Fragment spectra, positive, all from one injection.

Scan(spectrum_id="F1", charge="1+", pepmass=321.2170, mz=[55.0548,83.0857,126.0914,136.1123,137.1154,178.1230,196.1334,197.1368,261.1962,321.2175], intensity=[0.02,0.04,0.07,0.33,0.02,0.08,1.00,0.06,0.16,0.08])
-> Tentative composition C18H29N2O3+. Confidence 0.81. Retention time: 4.3 min.
Peaks: 321.2175 C18H29N2O3+ precursor; 261.1962 C16H25N2O+; 196.1334 C11H18NO2+; 178.1230 C11H16NO+; 136.1123 C9H14N+; 126.0914 C7H12NO+; 83.0857 C6H11+

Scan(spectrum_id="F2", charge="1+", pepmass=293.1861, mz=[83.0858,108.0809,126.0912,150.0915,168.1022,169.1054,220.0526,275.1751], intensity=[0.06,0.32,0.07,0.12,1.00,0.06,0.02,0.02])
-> The ion is C16H25N2O3+. Confidence 0.98. Retention time: 4.3 min.
Peaks: 168.1022 C9H14NO2+; 150.0915 C9H12NO+; 126.0912 C7H12NO+; 108.0809 C7H10N+; 83.0858 C6H11+

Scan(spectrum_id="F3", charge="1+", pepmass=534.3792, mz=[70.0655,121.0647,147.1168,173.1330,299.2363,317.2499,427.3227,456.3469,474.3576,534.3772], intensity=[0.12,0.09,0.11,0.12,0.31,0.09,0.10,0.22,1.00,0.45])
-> Precursor ion composition C31H52NO6+; no structure assigned. Retention time: 4.3 min.
Peaks: 534.3772 C31H52NO6+ precursor; 474.3576 C29H48NO4+; 456.3469 C29H46NO3+; 427.3227 C28H43O3+; 299.2363 C21H31O+; 173.1330 C13H17+; 147.1168 C11H15+; 121.0647 C8H9O+; 70.0655 C4H8N+

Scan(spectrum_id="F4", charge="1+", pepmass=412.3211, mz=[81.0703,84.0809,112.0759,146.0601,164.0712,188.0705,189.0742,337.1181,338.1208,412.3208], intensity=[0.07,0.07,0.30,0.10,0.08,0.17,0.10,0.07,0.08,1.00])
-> The ion is C27H42NO2+. Likely class: Steroids and steroid derivatives. Confidence 0.97. Retention time: 4.4 min.
Peaks: 412.3208 C27H42NO2+ precursor; 188.0705 C11H10NO2+; 164.0712 C9H10NO2+; 146.0601 C9H8NO+; 112.0759 C6H10NO+; 84.0809 C5H10N+; 81.0703 C6H9+

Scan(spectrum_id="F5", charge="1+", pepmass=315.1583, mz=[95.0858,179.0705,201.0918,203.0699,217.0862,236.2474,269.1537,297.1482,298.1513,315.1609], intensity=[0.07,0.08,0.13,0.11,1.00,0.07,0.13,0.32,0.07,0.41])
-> The ion is C19H23O4+. Confidence 1.00. Retention time: 4.4 min.
Peaks: 315.1609 C19H23O4+ precursor; 297.1482 C19H21O3+; 269.1537 C18H21O2+; 217.0862 C13H13O3+; 203.0699 C12H11O3+; 201.0918 C13H13O2+; 179.0705 C10H11O3+; 95.0858 C7H11+

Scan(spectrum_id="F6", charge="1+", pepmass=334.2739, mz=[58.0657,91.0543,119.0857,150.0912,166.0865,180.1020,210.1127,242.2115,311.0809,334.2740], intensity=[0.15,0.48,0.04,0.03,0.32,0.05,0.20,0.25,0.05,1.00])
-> C21H36NO2+; most likely C21H36NO2 as [M]+. No structure assigned. Likely class: Benzene and substituted derivatives. Confidence 0.94. Retention time: 4.4 min.
Peaks: 334.2740 C21H36NO2+ precursor; 242.2115 C14H28NO2+; 180.1020 C10H14NO2+; 166.0865 C9H12NO2+; 150.0912 C9H12NO+; 119.0857 C9H11+; 91.0543 C7H7+; 58.0657 C3H8N+
Chance of each structure for C21H36NO2 [M]+: C[N+](C)(CCCCCCCCCCCC(=O)O)Cc1ccccc1 (in silico) 0.18; other 0.82

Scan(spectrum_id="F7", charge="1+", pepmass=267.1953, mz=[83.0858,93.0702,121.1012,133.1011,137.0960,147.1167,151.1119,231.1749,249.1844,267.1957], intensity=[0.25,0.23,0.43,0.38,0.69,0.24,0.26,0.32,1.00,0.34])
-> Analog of FA 18:2;O; mass difference -30.0470, -C2H6. That gives C16H26O3 ([M+H]+). The formula is firmer than the structure. Retention time: 4.5 min.
Peaks: 267.1957 C16H27O3+ precursor; 249.1844 C16H25O2+; 231.1749 C16H23O+; 151.1119 C10H15O+; 147.1167 C11H15+; 137.0960 C9H13O+; 133.1011 C10H13+; 121.1012 C9H13+; 93.0702 C7H9+; 83.0858 C6H11+

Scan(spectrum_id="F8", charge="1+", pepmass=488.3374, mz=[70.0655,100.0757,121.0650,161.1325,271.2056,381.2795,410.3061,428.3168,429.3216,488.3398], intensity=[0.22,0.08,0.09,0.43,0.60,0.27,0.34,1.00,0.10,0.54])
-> The ion is C29H46NO5+. Likely class: Steroids and steroid derivatives. Confidence 1.00. Retention time: 4.5 min.
Peaks: 488.3398 C29H46NO5+ precursor; 428.3168 C27H42NO3+; 410.3061 C27H40NO2+; 381.2795 C26H37O2+; 271.2056 C19H27O+; 161.1325 C12H17+; 121.0650 C8H9O+; 100.0757 C5H10NO+; 70.0655 C4H8N+

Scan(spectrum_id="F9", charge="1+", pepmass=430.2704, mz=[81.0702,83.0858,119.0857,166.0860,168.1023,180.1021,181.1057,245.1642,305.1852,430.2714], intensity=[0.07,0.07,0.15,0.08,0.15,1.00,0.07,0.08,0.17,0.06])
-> The ion is C24H36N3O4+. Confidence 0.96. Retention time: 4.5 min.
Peaks: 430.2714 C24H36N3O4+ precursor; 305.1852 C17H25N2O3+; 245.1642 C15H21N2O+; 180.1021 C10H14NO2+; 168.1023 C9H14NO2+; 166.0860 C9H12NO2+; 119.0857 C9H11+; 83.0858 C6H11+; 81.0702 C6H9+

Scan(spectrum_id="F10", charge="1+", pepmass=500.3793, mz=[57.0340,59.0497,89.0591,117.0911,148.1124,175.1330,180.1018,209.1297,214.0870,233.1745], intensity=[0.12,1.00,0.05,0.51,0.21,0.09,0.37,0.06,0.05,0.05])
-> The ion is C24H54NO9+. Likely class: Organooxygen compounds. Confidence 0.99. Retention time: 4.6 min.
Peaks: 233.1745 C12H25O4+; 180.1018 C10H14NO2+; 175.1330 C9H19O3+; 117.0911 C6H13O2+; 89.0591 C4H9O2+; 59.0497 C3H7O+; 57.0340 C3H5O+

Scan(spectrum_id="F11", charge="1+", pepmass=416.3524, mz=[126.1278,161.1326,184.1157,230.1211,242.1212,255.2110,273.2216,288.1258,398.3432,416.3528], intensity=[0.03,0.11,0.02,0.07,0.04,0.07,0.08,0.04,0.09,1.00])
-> Level 3: C27H45NO2 | [M+H]+ | Tomatidine or isomer | CC1CCC2(NC1)OC1CC3C4CCC5CC(O)CCC5(C)C4CCC3(C)C1C2C. (Lipids and lipid-like molecules > Steroids and steroid derivatives). Retention time: 4.7 min.
Peaks: 416.3528 C27H46NO2+ precursor; 398.3432 C27H44NO+; 273.2216 C19H29O+; 255.2110 C19H27+; 161.1326 C12H17+; 126.1278 C8H16N+

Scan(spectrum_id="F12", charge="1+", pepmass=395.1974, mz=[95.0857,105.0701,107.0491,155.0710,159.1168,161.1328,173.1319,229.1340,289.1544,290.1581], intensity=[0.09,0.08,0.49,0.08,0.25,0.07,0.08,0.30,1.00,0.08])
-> C23H27N2O4+; most likely C23H26N2O4 as [M+H]+. No structure assigned. Confidence 0.91. Retention time: 4.7 min.
Peaks: 289.1544 C16H21N2O3+; 229.1340 C14H17N2O+; 173.1319 C13H17+; 161.1328 C12H17+; 159.1168 C12H15+; 155.0710 C8H11O3+; 107.0491 C7H7O+; 105.0701 C8H9+; 95.0857 C7H11+

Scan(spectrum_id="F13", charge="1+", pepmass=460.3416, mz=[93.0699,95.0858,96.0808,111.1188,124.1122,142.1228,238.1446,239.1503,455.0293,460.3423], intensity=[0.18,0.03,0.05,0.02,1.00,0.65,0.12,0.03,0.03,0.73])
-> The ion is C28H46NO4+. Confidence 0.98. Retention time: 4.8 min.
Peaks: 460.3423 C28H46NO4+ precursor; 238.1446 C13H20NO3+; 142.1228 C8H16NO+; 124.1122 C8H14N+; 96.0808 C6H10N+; 93.0699 C7H9+

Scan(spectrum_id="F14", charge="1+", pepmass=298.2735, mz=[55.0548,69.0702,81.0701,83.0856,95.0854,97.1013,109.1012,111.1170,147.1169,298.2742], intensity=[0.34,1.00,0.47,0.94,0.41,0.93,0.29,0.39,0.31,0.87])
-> The ion is C18H36NO2+. Confidence 1.00. Retention time: 4.8 min.
Peaks: 298.2742 C18H36NO2+ precursor; 147.1169 C11H15+; 111.1170 C8H15+; 109.1012 C8H13+; 97.1013 C7H13+; 95.0854 C7H11+; 83.0856 C6H11+; 81.0701 C6H9+; 69.0702 C5H9+; 55.0548 C4H7+

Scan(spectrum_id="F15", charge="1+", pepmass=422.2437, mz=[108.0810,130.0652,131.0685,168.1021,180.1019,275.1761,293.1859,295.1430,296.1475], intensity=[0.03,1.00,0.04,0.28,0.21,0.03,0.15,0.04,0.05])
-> C25H32N3O3+; most likely C25H31N3O3 as [M+H]+. No structure assigned. Confidence 0.90. Retention time: 4.9 min.
Peaks: 293.1859 C16H25N2O3+; 180.1019 C10H14NO2+; 168.1021 C9H14NO2+; 130.0652 C9H8N+

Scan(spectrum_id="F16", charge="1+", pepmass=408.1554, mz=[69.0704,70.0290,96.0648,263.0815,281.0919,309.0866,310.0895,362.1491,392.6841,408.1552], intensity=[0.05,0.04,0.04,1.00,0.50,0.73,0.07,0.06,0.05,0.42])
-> C22H22N3O5+; most likely C22H21N3O5 as [M+H]+. No structure assigned. Confidence 0.95. Retention time: 4.9 min.
Peaks: 408.1552 C22H22N3O5+ precursor; 362.1491 C21H20N3O3+; 309.0866 C17H13N2O4+; 281.0919 C16H13N2O3+; 263.0815 C16H11N2O2+; 69.0704 C5H9+
Chance of each structure for C22H21N3O5 [M+H]+: CC(C)C(NC(=O)c1cc2c([nH]c3ccccc32)c(-c2ccc(CO)o2)n1)C(=O)O (in silico) 0.23; other 0.77

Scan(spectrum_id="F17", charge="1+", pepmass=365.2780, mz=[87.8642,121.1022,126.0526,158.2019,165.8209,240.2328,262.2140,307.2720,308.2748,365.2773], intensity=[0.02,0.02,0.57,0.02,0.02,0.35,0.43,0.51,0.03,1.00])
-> [M+Na]+ of C19H38N2O3: Lauramidopropyl betaine, CCCCCCCCCCCC(=O)NCCC[N+](C)(C)CC(=O)[O-], or an isomer much like it. Likely class: Carboxylic acids and derivatives. Confidence 0.94. Retention time: 4.9 min.
Peaks: 365.2773 C19H38N2NaO3+ precursor; 307.2720 C17H36N2NaO+; 262.2140 C15H29NNaO+; 240.2328 C15H30NO+; 126.0526 C4H9NNaO2+; 121.1022 C9H13+
Chance of each structure for C19H38N2O3 [M+Na]+: Lauramidopropyl betaine, CCCCCCCCCCCC(=O)NCCC[N+](C)(C)CC(=O)[O-] 0.94; other 0.06

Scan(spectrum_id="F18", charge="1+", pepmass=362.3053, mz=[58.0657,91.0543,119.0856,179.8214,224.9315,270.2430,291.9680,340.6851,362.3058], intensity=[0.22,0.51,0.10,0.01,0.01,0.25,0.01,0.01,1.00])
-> The ion is C23H40NO2+. Confidence 1.00. Retention time: 5.0 min.
Peaks: 362.3058 C23H40NO2+ precursor; 270.2430 C16H32NO2+; 119.0856 C9H11+; 91.0543 C7H7+; 58.0657 C3H8N+

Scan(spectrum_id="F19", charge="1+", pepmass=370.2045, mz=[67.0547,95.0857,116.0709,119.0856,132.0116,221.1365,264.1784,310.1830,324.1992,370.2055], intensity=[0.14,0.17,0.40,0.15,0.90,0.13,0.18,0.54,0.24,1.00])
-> C19H32NO4S+; most likely C19H31NO4S as [M+H]+. No structure assigned. Likely class: Carboxylic acids and derivatives. Confidence 0.88. Retention time: 5.0 min.
Peaks: 370.2055 C19H32NO4S+ precursor; 324.1992 C18H30NO2S+; 310.1830 C17H28NO2S+; 264.1784 C16H26NS+; 132.0116 C4H6NO2S+; 119.0856 C9H11+; 116.0709 C5H10NO2+; 95.0857 C7H11+; 67.0547 C5H7+

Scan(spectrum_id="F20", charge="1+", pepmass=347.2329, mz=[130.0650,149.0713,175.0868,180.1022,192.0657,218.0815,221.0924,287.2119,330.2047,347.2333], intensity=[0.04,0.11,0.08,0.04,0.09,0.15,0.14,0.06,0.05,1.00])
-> C20H31N2O3+; most likely C20H30N2O3 as [M+H]+. No structure assigned. Confidence 0.90. Retention time: 5.0 min.
Peaks: 347.2333 C20H31N2O3+ precursor; 287.2119 C18H27N2O+; 221.0924 C11H13N2O3+; 218.0815 C12H12NO3+; 192.0657 C10H10NO3+; 180.1022 C10H14NO2+; 175.0868 C10H11N2O+; 149.0713 C8H9N2O+; 130.0650 C9H8N+

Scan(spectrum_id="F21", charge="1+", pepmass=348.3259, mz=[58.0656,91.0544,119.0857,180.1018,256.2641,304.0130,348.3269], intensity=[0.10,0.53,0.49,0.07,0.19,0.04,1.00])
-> The ion is C23H42NO+. Likely class: Benzene and substituted derivatives. Confidence 1.00. Retention time: 5.0 min.
Peaks: 348.3269 C23H42NO+ precursor; 256.2641 C16H34NO+; 119.0857 C9H11+; 91.0544 C7H7+; 58.0656 C3H8N+

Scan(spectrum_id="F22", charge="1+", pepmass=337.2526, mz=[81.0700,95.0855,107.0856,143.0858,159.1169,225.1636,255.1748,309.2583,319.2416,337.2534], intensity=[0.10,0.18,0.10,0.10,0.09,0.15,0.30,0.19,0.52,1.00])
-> The ion is C24H33O+. Confidence 0.96. Retention time: 5.1 min.
Peaks: 337.2534 C24H33O+ precursor; 319.2416 C24H31+; 309.2583 C23H33+; 255.1748 C18H23O+; 225.1636 C17H21+; 159.1169 C12H15+; 143.0858 C11H11+; 107.0856 C8H11+; 95.0855 C7H11+; 81.0700 C6H9+

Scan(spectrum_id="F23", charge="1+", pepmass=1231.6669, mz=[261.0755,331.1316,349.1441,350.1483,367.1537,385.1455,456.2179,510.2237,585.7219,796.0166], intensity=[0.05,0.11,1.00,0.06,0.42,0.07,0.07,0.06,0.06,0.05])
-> Unknown. Retention time: 5.2 min.

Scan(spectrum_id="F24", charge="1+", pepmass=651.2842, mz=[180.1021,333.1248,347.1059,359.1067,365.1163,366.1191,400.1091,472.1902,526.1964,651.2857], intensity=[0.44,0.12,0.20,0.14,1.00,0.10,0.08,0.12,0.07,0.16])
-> No annotation. Retention time: 5.2 min.

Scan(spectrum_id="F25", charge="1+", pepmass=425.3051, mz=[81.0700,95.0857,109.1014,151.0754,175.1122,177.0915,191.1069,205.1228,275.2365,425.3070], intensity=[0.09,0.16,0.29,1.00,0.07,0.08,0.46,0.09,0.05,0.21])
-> The ion is C28H41O3+. Confidence 0.98. Retention time: 5.3 min.
Peaks: 425.3070 C28H41O3+ precursor; 275.2365 C19H31O+; 205.1228 C13H17O2+; 191.1069 C12H15O2+; 177.0915 C11H13O2+; 175.1122 C12H15O+; 151.0754 C9H11O2+; 109.1014 C8H13+; 95.0857 C7H11+; 81.0700 C6H9+

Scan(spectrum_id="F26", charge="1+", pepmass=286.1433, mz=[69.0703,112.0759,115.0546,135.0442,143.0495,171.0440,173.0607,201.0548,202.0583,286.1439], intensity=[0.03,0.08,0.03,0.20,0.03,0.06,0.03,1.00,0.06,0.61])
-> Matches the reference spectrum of Piperine. Formula C17H19NO3, ion [M+H]+, structure O=C(C=CC=Cc1ccc2c(c1)OCO2)N1CCCCC1. Class: Alkaloids and derivatives. Retention time: 5.3 min.
Peaks: 286.1439 C17H20NO3+ precursor; 201.0548 C12H9O3+ (*C(=O)C=CC=Cc1ccc2c(c1)OCO2); 173.0607 C11H9O2+ (*C=CC=Cc1ccc2c(c1)OCO2); 171.0440 C11H7O2+; 143.0495 C10H7O+; 135.0442 C8H7O2+; 115.0546 C9H7+; 112.0759 C6H10NO+ (*C(=O)N1CCCCC1)

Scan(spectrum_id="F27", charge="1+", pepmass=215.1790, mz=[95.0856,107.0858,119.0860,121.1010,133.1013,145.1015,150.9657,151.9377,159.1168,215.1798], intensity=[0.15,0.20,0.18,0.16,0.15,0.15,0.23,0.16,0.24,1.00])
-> The ion is C16H23+. Confidence 1.00. Retention time: 5.4 min.
Peaks: 215.1798 C16H23+ precursor; 159.1168 C12H15+; 145.1015 C11H13+; 133.1013 C10H13+; 121.1010 C9H13+; 119.0860 C9H11+; 107.0858 C8H11+; 95.0856 C7H11+

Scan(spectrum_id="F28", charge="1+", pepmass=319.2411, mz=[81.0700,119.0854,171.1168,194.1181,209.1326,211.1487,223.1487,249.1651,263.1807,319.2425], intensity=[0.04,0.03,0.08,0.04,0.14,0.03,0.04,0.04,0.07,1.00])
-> The ion is C24H31+. Confidence 0.90. Retention time: 5.4 min.
Peaks: 319.2425 C24H31+ precursor; 263.1807 C20H23+; 249.1651 C19H21+; 223.1487 C17H19+; 211.1487 C16H19+; 209.1326 C16H17+; 171.1168 C13H15+; 119.0854 C9H11+; 81.0700 C6H9+

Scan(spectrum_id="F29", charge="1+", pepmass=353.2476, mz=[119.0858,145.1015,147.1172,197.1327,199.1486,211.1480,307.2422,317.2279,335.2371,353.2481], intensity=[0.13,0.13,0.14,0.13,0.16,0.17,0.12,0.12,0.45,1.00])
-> The ion is C24H33O2+. Likely class: Steroids and steroid derivatives. Confidence 1.00. Retention time: 5.5 min.
Peaks: 353.2481 C24H33O2+ precursor; 335.2371 C24H31O+; 317.2279 C24H29+; 307.2422 C23H31+; 211.1480 C16H19+; 199.1486 C15H19+; 197.1327 C15H17+; 147.1172 C11H15+; 145.1015 C11H13+; 119.0858 C9H11+

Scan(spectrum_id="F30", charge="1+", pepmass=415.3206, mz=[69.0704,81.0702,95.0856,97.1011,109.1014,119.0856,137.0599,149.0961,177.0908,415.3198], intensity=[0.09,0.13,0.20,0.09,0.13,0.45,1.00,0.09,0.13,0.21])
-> The ion is C27H43O3+. Likely class: Prenol lipids. Confidence 0.99. Retention time: 5.5 min.
Peaks: 415.3198 C27H43O3+ precursor; 177.0908 C11H13O2+; 149.0961 C10H13O+; 137.0599 C8H9O2+; 119.0856 C9H11+; 109.1014 C8H13+; 97.1011 C7H13+; 95.0856 C7H11+; 81.0702 C6H9+; 69.0704 C5H9+

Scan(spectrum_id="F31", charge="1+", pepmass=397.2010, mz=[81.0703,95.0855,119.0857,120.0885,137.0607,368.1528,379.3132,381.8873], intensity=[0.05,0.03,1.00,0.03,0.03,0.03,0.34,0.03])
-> The ion is C24H29O5+. Confidence 0.96. Retention time: 5.6 min.
Peaks: 119.0857 C9H11+; 81.0703 C6H9+
Chance of each structure for C24H30O6 [M+H-H2O]+: Dimethyldibenzylidene sorbitol, Cc1ccc(C2OC3COC(c4ccc(C)c(C)c4)OC3C(C(O)CO)O2)cc1C 0.21; Cc1ccc(C)c(C2OC3COC(c4cc(C)ccc4C)OC3C(C(O)CO)O2)c1 0.07; other 0.72

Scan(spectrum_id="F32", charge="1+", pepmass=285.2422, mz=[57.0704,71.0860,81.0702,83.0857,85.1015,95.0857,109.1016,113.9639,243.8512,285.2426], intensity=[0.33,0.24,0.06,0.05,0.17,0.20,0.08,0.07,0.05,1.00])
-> The ion is C17H33O3+. Likely class: Glycerolipids. Confidence 1.00. Retention time: 5.6 min.
Peaks: 285.2426 C17H33O3+ precursor; 109.1016 C8H13+; 95.0857 C7H11+; 85.1015 C6H13+; 83.0857 C6H11+; 81.0702 C6H9+; 71.0860 C5H11+; 57.0704 C4H9+

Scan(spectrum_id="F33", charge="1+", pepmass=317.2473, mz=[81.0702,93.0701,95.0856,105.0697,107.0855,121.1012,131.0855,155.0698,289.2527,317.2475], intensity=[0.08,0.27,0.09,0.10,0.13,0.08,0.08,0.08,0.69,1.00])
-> The ion is C21H33O2+. Confidence 0.98. Retention time: 5.7 min.
Peaks: 317.2475 C21H33O2+ precursor; 289.2527 C20H33O+; 131.0855 C10H11+; 121.1012 C9H13+; 107.0855 C8H11+; 105.0697 C8H9+; 95.0856 C7H11+; 93.0701 C7H9+; 81.0702 C6H9+

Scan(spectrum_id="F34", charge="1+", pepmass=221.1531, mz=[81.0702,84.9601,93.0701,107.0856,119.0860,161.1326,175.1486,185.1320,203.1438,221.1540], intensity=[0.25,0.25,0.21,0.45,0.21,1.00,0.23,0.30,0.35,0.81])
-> C14H21O2+; most likely C14H20O2 as [M+H]+. No structure assigned. Confidence 0.84. Retention time: 5.7 min.
Peaks: 221.1540 C14H21O2+ precursor; 203.1438 C14H19O+; 185.1320 C14H17+; 175.1486 C13H19+; 161.1326 C12H17+; 119.0860 C9H11+; 107.0856 C8H11+; 93.0701 C7H9+; 81.0702 C6H9+

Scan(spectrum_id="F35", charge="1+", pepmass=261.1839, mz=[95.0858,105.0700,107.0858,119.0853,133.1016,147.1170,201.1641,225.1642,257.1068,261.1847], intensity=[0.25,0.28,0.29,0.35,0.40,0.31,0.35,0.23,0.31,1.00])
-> The ion is C17H25O2+. May be an in-source fragment. Confidence 1.00. Retention time: 5.7 min.
Peaks: 261.1847 C17H25O2+ precursor; 225.1642 C17H21+; 201.1641 C15H21+; 147.1170 C11H15+; 133.1016 C10H13+; 119.0853 C9H11+; 107.0858 C8H11+; 105.0700 C8H9+; 95.0858 C7H11+

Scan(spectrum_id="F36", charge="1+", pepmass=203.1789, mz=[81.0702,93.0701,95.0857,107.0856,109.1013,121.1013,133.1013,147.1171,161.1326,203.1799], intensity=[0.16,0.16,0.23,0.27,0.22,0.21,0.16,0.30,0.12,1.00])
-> The ion is C15H23+. Confidence 1.00. Retention time: 5.7 min.
Peaks: 203.1799 C15H23+ precursor; 161.1326 C12H17+; 147.1171 C11H15+; 133.1013 C10H13+; 121.1013 C9H13+; 109.1013 C8H13+; 107.0856 C8H11+; 95.0857 C7H11+; 93.0701 C7H9+; 81.0702 C6H9+

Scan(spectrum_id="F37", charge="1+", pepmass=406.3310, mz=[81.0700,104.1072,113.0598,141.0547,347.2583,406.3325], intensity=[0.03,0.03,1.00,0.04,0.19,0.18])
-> C25H44NO3+; most likely C25H44NO3 as [M]+. No structure assigned. Confidence 0.72. Retention time: 5.8 min.
Peaks: 406.3325 C25H44NO3+ precursor; 347.2583 C22H35O3+; 113.0598 C6H9O2+

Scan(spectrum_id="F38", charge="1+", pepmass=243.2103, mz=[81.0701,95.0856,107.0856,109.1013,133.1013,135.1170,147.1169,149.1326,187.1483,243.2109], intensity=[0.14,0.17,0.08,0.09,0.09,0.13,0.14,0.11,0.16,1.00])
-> The ion is C18H27+. Confidence 1.00. Retention time: 5.8 min.
Peaks: 243.2109 C18H27+ precursor; 187.1483 C14H19+; 149.1326 C11H17+; 147.1169 C11H15+; 135.1170 C10H15+; 133.1013 C10H13+; 109.1013 C8H13+; 107.0856 C8H11+; 95.0856 C7H11+; 81.0701 C6H9+

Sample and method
Organism: Homo sapiens
Instrument: Q Exactive
Sample metadata: method: C18 RP-UHPLC Q Exactive positive; material: feces
Data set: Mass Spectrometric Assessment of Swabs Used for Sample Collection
